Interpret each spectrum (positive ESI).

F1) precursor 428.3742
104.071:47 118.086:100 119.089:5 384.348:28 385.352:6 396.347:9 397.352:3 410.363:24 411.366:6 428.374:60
Ion formula C25H50NO4+; adduct and structure open. Estimated probability 1.00. Retention 16.9 min.
Assigned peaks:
  104.071 C4H10NO2+
  118.086 C5H12NO2+
  384.348 C23H46NO3+ (loss of C2H4O)
  396.347 C24H46NO3+ (loss of CH4O)
  410.363 C25H48NO3+ (loss of H2O)
  428.374 precursor

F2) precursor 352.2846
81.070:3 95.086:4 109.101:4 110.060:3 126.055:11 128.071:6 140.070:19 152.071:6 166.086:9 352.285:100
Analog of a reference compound (CCCCCCCCCCCC(=O)c1c(O)c(C)n(C)c1O); mass difference +42.0470, +C3H6. That gives C21H37NO3 ([M+H]+). Most simply C3H6 more (longer chain), position undetermined. Treat the relationship as a lead only. Retention 16.5 min.
Assigned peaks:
  81.070 C6H9+
  95.086 C7H11+
  109.101 C8H13+
  110.060 C6H8NO+
  126.055 C6H8NO2+
  128.071 C6H10NO2+
  140.070 C7H10NO2+
  152.071 C8H10NO2+
  166.086 C9H12NO2+
  352.285 precursor

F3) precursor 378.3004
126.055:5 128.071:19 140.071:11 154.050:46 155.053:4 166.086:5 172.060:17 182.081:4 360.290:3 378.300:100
Ion formula C23H40NO3+; adduct and structure open. Estimated probability 0.99. Retention 16.8 min.
Assigned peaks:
  126.055 C6H8NO2+
  128.071 C6H10NO2+
  140.071 C7H10NO2+
  154.050 C7H8NO3+
  166.086 C9H12NO2+
  182.081 C9H12NO3+
  360.290 C23H38NO2+ (loss of H2O)
  378.300 precursor

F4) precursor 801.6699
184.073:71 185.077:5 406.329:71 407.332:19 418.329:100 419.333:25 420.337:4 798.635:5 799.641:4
Unknown. Retention 17.0 min.

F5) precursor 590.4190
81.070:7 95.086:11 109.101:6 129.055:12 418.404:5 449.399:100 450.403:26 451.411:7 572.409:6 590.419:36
Ion formula C31H61NO7P+; adduct and structure open. Class: Glycerophospholipids. Estimated probability 0.95. Retention 16.4 min.
Assigned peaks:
  81.070 C6H9+
  95.086 C7H11+
  109.101 C8H13+
  129.055 C6H9O3+
  418.404 C28H52NO+
  449.399 C29H53O3+
  451.411 C29H55O3+
  572.409 C31H59NO6P+ (loss of H2O)
  590.419 precursor

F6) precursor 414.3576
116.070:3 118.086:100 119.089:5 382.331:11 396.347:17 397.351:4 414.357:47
Ion formula C24H48NO4+; adduct and structure open. Estimated probability 1.00. Retention 16.1 min.
Assigned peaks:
  118.086 C5H12NO2+
  382.331 C23H44NO3+ (loss of CH4O)
  396.347 C24H46NO3+ (loss of H2O)
  414.357 precursor

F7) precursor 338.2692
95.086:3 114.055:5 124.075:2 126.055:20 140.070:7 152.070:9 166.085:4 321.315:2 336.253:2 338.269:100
[M+H]+ of C20H35NO3; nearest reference CCCCCCCCCCCCCC(=O)c1c(O)c(C)n(C)c1O, or a close isomer. Branching and double-bond position are not determined by this spectrum. Retention 16.7 min.
Assigned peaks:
  95.086 C7H11+
  114.055 C5H8NO2+
  124.075 C7H10NO+
  126.055 C6H8NO2+
  140.070 C7H10NO2+
  152.070 C8H10NO2+
  166.085 C9H12NO2+
  338.269 precursor

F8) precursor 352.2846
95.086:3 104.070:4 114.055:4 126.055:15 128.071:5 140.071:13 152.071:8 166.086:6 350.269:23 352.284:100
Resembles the [M+H]+ spectrum of a known compound (CCCCCCCCCCCCCCCC(=O)c1c(O)c(C)n(C)c1O, m/z 366.3003); the precursor differs by -CH2. That gives C21H37NO3 ([M+H]+). Likely change: one CH2 fewer (demethylated form or lower homolog). The link is tentative. Retention 16.3 min.
Assigned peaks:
  95.086 C7H11+
  114.055 C5H8NO2+
  126.055 C6H8NO2+
  128.071 C6H10NO2+
  140.071 C7H10NO2+
  152.071 C8H10NO2+
  166.086 C9H12NO2+
  352.284 precursor

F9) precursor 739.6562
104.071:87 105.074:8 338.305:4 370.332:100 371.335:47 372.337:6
Ion formula C44H87N2O6+; adduct and structure open. Estimated probability 0.97. Retention 16.7 min.
Assigned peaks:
  104.071 C4H10NO2+
  370.332 C22H44NO3+

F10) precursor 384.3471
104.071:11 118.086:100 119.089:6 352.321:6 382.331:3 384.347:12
Ion formula C23H46NO3+; adduct and structure open. Estimated probability 1.00. Retention 16.8 min.
Assigned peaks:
  104.071 C4H10NO2+
  118.086 C5H12NO2+
  352.321 C22H42NO2+ (loss of CH4O)
  384.347 precursor

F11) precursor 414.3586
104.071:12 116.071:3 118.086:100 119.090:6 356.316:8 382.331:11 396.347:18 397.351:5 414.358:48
Ion formula C24H48NO4+; adduct and structure open. Estimated probability 1.00. Retention 16.0 min.
Assigned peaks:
  104.071 C4H10NO2+
  118.086 C5H12NO2+
  356.316 C21H42NO3+ (loss of C3H6O)
  382.331 C23H44NO3+ (loss of CH4O)
  396.347 C24H46NO3+ (loss of H2O)
  414.358 precursor

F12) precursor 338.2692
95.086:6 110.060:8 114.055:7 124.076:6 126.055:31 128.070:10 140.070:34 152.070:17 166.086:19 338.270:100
[M+H]+ of C20H35NO3; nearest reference CCCCCCCCCCCCCC(=O)c1c(O)c(C)n(C)c1O, or a close isomer. Chain isomers are possible. Retention 16.1 min.
Assigned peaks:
  95.086 C7H11+
  110.060 C6H8NO+
  114.055 C5H8NO2+
  124.076 C7H10NO+
  126.055 C6H8NO2+
  128.070 C6H10NO2+
  140.070 C7H10NO2+
  152.070 C8H10NO2+
  166.086 C9H12NO2+
  338.270 precursor

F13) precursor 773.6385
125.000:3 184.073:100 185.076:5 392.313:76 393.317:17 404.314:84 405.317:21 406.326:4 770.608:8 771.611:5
Unassigned. Retention 16.4 min.

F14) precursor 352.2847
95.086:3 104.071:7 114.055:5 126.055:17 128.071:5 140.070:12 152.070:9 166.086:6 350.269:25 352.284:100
Level 3: related to the [M+H]+ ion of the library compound, CCCCCCCCCCCCCCCC(=O)c1c(O)c(C)n(C)c1O, with -CH2 (-14.0157 Da). Ion C21H38NO3+, neutral C21H37NO3. Most simply one CH2 fewer (demethylated form or lower homolog), position undetermined. Treat the relationship as a lead only. Retention 16.3 min.
Assigned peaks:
  95.086 C7H11+
  114.055 C5H8NO2+
  126.055 C6H8NO2+
  128.071 C6H10NO2+
  140.070 C7H10NO2+
  152.070 C8H10NO2+
  166.086 C9H12NO2+
  352.284 precursor

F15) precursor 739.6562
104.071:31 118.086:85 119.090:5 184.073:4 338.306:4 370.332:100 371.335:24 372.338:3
Ion formula C44H87N2O6+; adduct and structure open. Estimated probability 0.97. Retention 16.3 min.
Assigned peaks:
  104.071 C4H10NO2+
  118.086 C5H12NO2+
  370.332 C22H44NO3+

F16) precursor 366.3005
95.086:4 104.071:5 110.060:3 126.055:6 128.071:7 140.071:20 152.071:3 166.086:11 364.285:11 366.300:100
[M+H]+ of C22H39NO3; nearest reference CCCCCCCCCCCCCCCC(=O)c1c(O)c(C)n(C)c1O, or a close isomer. The spectrum does not place double bonds or branches. Retention 16.9 min.
Assigned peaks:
  95.086 C7H11+
  110.060 C6H8NO+
  126.055 C6H8NO2+
  128.071 C6H10NO2+
  140.071 C7H10NO2+
  152.071 C8H10NO2+
  166.086 C9H12NO2+
  366.300 precursor

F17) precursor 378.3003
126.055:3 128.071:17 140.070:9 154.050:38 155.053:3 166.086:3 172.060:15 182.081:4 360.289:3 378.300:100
Ion formula C23H40NO3+; adduct and structure open. Estimated probability 0.99. Retention 16.7 min.
Assigned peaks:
  126.055 C6H8NO2+
  128.071 C6H10NO2+
  140.070 C7H10NO2+
  154.050 C7H8NO3+
  166.086 C9H12NO2+
  182.081 C9H12NO3+
  360.289 C23H38NO2+ (loss of H2O)
  378.300 precursor

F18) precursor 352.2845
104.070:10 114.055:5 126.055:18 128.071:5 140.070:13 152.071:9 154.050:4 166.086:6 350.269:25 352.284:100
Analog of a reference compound (CCCCCCCCCCCCCCCC(=O)c1c(O)c(C)n(C)c1O); mass difference -14.0157, -CH2. Likely C21H37NO3, observed as [M+H]+. Reads as one CH2 fewer (demethylated form or lower homolog). The formula is firmer than the structure. Retention 16.3 min.
Assigned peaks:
  114.055 C5H8NO2+
  126.055 C6H8NO2+
  128.071 C6H10NO2+
  140.070 C7H10NO2+
  152.071 C8H10NO2+
  166.086 C9H12NO2+
  352.284 precursor

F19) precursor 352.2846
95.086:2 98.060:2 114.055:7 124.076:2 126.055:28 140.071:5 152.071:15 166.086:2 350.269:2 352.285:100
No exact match. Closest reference: a known compound, CCCCCCCCCCCCCC(=O)c1c(O)c(C)n(C)c1O ([M+H]+ 338.2690), shifted by +14.0157 (+CH2). So [M+H]+ of C21H37NO3. Suggests one more CH2 (methylated form or homolog). Retention 16.4 min.
Assigned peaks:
  95.086 C7H11+
  98.060 C5H8NO+
  114.055 C5H8NO2+
  124.076 C7H10NO+
  126.055 C6H8NO2+
  140.071 C7H10NO2+
  152.071 C8H10NO2+
  166.086 C9H12NO2+
  352.285 precursor

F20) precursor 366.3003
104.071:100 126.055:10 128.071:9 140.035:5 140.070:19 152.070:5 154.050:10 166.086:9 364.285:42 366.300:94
Ion formula C22H40NO3+; adduct and structure open. May be an in-source fragment. Estimated probability 1.00. Retention 16.8 min.
Assigned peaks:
  104.071 C4H10NO2+
  126.055 C6H8NO2+
  128.071 C6H10NO2+
  140.035 C6H6NO3+
  140.070 C7H10NO2+
  152.070 C8H10NO2+
  154.050 C7H8NO3+
  166.086 C9H12NO2+
  366.300 precursor

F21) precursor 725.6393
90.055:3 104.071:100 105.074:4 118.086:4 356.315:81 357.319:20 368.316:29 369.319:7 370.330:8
No confident match or formula. Retention 15.9 min.

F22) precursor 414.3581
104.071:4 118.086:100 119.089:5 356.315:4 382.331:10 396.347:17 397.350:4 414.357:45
Ion formula C24H48NO4+; adduct and structure open. Estimated probability 1.00. Retention 16.0 min.
Assigned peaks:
  104.071 C4H10NO2+
  118.086 C5H12NO2+
  382.331 C23H44NO3+ (loss of CH4O)
  396.347 C24H46NO3+ (loss of H2O)
  414.357 precursor

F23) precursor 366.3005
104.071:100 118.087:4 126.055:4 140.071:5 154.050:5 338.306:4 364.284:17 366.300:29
Ion formula C22H40NO3+; adduct and structure open. May be an in-source fragment. Estimated probability 1.00. Retention 16.8 min.
Assigned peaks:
  104.071 C4H10NO2+
  118.087 C5H12NO2+
  140.071 C7H10NO2+
  154.050 C7H8NO3+
  366.300 precursor

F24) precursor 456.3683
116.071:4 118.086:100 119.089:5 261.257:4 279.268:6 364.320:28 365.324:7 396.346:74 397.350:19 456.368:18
Ion formula C26H50NO5+; adduct and structure open. Class: Carboxylic acids and derivatives. Estimated probability 0.94. Retention 16.8 min.
Assigned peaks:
  116.071 C5H10NO2+
  118.086 C5H12NO2+
  279.268 C19H35O+
  364.320 C23H42NO2+ (loss of C3H8O3)
  396.346 C24H46NO3+ (loss of C2H4O2)
  456.368 precursor

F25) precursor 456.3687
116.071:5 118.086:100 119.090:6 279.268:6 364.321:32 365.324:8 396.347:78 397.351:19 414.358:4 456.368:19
Ion formula C26H50NO5+; adduct and structure open. Class: Carboxylic acids and derivatives. Estimated probability 0.94. Retention 16.9 min.
Assigned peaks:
  116.071 C5H10NO2+
  118.086 C5H12NO2+
  279.268 C19H35O+
  364.321 C23H42NO2+ (loss of C3H8O3)
  396.347 C24H46NO3+ (loss of C2H4O2)
  414.358 C24H48NO4+ (loss of C2H2O)
  456.368 precursor

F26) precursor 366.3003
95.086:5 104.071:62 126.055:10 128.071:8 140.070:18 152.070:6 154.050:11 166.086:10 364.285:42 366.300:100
Ion formula C22H40NO3+; adduct and structure open. May be an in-source fragment. Estimated probability 1.00. Retention 16.9 min.
Assigned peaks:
  95.086 C7H11+
  104.071 C4H10NO2+
  126.055 C6H8NO2+
  128.071 C6H10NO2+
  140.070 C7H10NO2+
  152.070 C8H10NO2+
  154.050 C7H8NO3+
  166.086 C9H12NO2+
  366.300 precursor

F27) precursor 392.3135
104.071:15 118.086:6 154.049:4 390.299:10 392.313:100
Ion C22H43NNaO3+, likely [M+Na]+ of C22H43NO3; structure open. Another ion of the same compound would help confirm this. Estimated probability 0.90. Retention 16.3 min.
Assigned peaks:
  104.071 C4H10NO2+
  118.086 C5H12NO2+
  392.313 precursor

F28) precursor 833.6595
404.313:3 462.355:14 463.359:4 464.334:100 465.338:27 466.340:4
No annotation. Retention 16.4 min.

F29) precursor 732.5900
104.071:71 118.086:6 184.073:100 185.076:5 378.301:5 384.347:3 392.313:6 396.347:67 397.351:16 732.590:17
[M+H]+ of PC O-33:1, C41H82NO7P (rule-based lipid annotation). Retention 16.8 min.
Assigned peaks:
  104.071 C4H10NO2+
  118.086 C5H12NO2+
  184.073 C5H15NO4P+
  378.301 C23H40NO3+
  392.313 C24H42NO3+
  396.347 C24H46NO3+
  732.590 precursor

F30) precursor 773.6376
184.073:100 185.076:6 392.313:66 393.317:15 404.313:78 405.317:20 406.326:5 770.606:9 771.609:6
Unassigned. Retention 16.3 min.

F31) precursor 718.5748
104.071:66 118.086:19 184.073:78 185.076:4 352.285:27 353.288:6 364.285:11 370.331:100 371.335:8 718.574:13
[M+H]+ of PC O-32:1, C40H80NO7P (rule-based lipid annotation). Retention 16.6 min.
Assigned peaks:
  104.071 C4H10NO2+
  118.086 C5H12NO2+
  184.073 C5H15NO4P+
  352.285 C21H38NO3+
  364.285 C22H38NO3+
  370.331 C22H44NO3+
  718.574 precursor

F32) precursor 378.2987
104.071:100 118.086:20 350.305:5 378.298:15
Ion formula probably C23H40NO3+. Estimated probability 0.65. Retention 16.4 min.
Assigned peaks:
  104.071 C4H10NO2+
  118.086 C5H12NO2+
  350.305 C22H40NO2+ (loss of CO)
  378.298 precursor

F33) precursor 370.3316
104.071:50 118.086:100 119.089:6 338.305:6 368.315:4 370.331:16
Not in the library, but it fragments like FA 18:1 amide of valine offset by -12.0000 = -C. That gives C22H43NO3 ([M+H]+). The link is tentative. Retention 16.2 min.
Assigned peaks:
  104.071 C4H10NO2+
  118.086 C5H12NO2+
  370.331 precursor

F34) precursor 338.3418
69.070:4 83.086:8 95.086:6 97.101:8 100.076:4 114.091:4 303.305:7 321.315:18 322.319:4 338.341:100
Ion C22H44NO+, likely [M+H]+ of C22H43NO; structure open. Estimated probability 0.98. Retention 16.9 min.
Assigned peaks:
  69.070 C5H9+
  83.086 C6H11+
  95.086 C7H11+
  97.101 C7H13+
  100.076 C5H10NO+
  114.091 C6H12NO+
  303.305 C22H39+ (loss of H2O + NH3)
  321.315 C22H41O+ (loss of NH3)
  338.341 precursor

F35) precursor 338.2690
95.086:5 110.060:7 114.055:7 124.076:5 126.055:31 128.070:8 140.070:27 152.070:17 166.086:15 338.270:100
Level 2: C20H35NO3 | [M+H]+ | C(CCCCCCCC)CCCCC(=O)c1c(O)c(C)n(C)c1O Chain isomers are possible. Retention 16.1 min.
Assigned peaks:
  95.086 C7H11+
  110.060 C6H8NO+
  114.055 C5H8NO2+
  124.076 C7H10NO+
  126.055 C6H8NO2+
  128.070 C6H10NO2+
  140.070 C7H10NO2+
  152.070 C8H10NO2+
  166.086 C9H12NO2+
  338.270 precursor

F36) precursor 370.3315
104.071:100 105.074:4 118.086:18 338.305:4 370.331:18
Ion formula C22H44NO3+; adduct and structure open. Estimated probability 1.00. Retention 16.3 min.
Assigned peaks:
  104.071 C4H10NO2+
  118.086 C5H12NO2+
  338.305 C21H40NO2+ (loss of CH4O)
  370.331 precursor

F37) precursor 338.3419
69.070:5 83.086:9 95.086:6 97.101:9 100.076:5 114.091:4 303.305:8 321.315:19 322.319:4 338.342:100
Ion formula C22H44NO+; adduct and structure open. Class: Fatty Acyls. Estimated probability 1.00. Retention 16.9 min.
Assigned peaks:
  69.070 C5H9+
  83.086 C6H11+
  95.086 C7H11+
  97.101 C7H13+
  100.076 C5H10NO+
  114.091 C6H12NO+
  303.305 C22H39+ (loss of H2O + NH3)
  321.315 C22H41O+ (loss of NH3)
  338.342 precursor

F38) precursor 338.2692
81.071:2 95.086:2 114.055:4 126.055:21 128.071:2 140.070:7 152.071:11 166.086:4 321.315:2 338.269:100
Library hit: CCCCCCCCCCCCCC(=O)c1c(O)c(C)n(C)c1O; C20H35NO3; [M+H]+. The spectrum does not place double bonds or branches. Retention 16.7 min.
Assigned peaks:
  95.086 C7H11+
  114.055 C5H8NO2+
  126.055 C6H8NO2+
  128.071 C6H10NO2+
  140.070 C7H10NO2+
  152.071 C8H10NO2+
  166.086 C9H12NO2+
  338.269 precursor

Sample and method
Organism: Melophlus (sponge)
Extract: dichloromethane-methanol (1:1)
Method: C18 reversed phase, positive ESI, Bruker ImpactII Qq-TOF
Setting: Guam
Material: frozen sponge tissue
Dataset: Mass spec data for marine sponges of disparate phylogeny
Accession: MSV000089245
